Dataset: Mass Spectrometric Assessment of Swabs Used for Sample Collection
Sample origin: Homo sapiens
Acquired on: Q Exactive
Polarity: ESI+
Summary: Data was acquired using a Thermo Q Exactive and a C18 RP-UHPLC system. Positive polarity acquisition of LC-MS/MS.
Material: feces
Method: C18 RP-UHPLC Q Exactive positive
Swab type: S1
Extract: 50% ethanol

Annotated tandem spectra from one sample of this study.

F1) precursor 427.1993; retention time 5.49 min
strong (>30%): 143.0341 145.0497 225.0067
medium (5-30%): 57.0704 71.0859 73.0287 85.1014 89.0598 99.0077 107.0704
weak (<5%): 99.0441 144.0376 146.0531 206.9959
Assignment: Ion C18H35O9S+, likely [M+H]+ of C18H34O9S; structure open. Confidence 0.97.
Fragment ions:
- 225.0067 = C6H9O7S+
- 145.0497 = C6H9O4+
- 143.0341 = C6H7O4+
- 107.0704 = C4H11O3+
- 99.0441 = C5H7O2+
- 99.0077 = C4H3O3+
- 89.0598 = C4H9O2+
- 85.1014 = C6H13+
- 73.0287 = C3H5O2+
- 71.0859 = C5H11+
- 57.0704 = C4H9+
Structure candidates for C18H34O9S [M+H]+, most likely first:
- CCCCCCCCCCOCCOCCOC(=O)CC(C(=O)O)S(=O)(=O)O (in silico), p=0.09
- CCCCCCCCCCOCCOCCOC(=O)C(CC(=O)O)S(=O)(=O)O (in silico), p=0.07
- none of these, p=0.84

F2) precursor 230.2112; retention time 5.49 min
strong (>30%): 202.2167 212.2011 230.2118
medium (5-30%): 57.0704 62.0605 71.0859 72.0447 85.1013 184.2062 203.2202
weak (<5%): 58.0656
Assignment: Ion C13H28NO2+, likely [M+H]+ of C13H27NO2; structure open. Confidence 0.95.
Fragment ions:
- 230.2118 = precursor
- 212.2011 = C13H26NO+ (H2O lost)
- 202.2167 = C12H28NO+ (CO lost)
- 184.2062 = C12H26N+ (CH2O2 lost)
- 85.1013 = C6H13+
- 72.0447 = C3H6NO+
- 71.0859 = C5H11+
- 62.0605 = C2H8NO+
- 58.0656 = C3H8N+
- 57.0704 = C4H9+

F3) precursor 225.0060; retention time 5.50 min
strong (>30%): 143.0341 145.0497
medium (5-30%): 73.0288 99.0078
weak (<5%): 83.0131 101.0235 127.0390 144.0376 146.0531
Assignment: Best ion formula, uncertain: C6H9O7S+. Confidence 0.50.
Fragment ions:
- 145.0497 = C6H9O4+ (SO3 lost)
- 143.0341 = C6H7O4+ (H2O3S lost)
- 99.0078 = C4H3O3+
- 73.0288 = C3H5O2+

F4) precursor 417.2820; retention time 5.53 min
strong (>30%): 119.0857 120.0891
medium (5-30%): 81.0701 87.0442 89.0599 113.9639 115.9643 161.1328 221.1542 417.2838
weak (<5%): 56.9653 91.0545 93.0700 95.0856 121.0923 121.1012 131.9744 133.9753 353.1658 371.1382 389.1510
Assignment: Ion C20H42NaO7+, likely [M+Na]+ of C20H42O7; structure open. Another ion of the same compound would help confirm this. Confidence 0.91.
Fragment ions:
- 417.2838 = precursor
- 221.1542 = C14H21O2+
- 161.1328 = C12H17+
- 119.0857 = C9H11+
- 95.0856 = C7H11+
- 89.0599 = C4H9O2+
- 87.0442 = C4H7O2+
- 81.0701 = C6H9+

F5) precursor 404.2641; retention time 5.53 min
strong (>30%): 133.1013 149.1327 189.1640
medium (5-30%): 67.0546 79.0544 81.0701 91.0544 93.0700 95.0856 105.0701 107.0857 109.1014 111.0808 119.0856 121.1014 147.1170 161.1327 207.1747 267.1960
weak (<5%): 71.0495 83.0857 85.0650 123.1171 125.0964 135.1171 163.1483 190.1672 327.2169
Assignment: Ion C20H38NO7+, likely [M+NH4]+ of C20H34O7; structure open. Confidence 0.99.
Fragment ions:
- 327.2169 = C18H31O5+ (C2H7NO2 lost)
- 267.1960 = C16H27O3+
- 207.1747 = C14H23O+
- 189.1640 = C14H21+
- 161.1327 = C12H17+
- 149.1327 = C11H17+
- 147.1170 = C11H15+
- 135.1171 = C10H15+
- 125.0964 = C8H13O+
- 123.1171 = C9H15+
- 121.1014 = C9H13+
- 119.0856 = C9H11+
- 111.0808 = C7H11O+
- 109.1014 = C8H13+
- 107.0857 = C8H11+
- 105.0701 = C8H9+
- 95.0856 = C7H11+
- 93.0700 = C7H9+
- 91.0544 = C7H7+
- 83.0857 = C6H11+
- 81.0701 = C6H9+
- 79.0544 = C6H7+
- 67.0546 = C5H7+
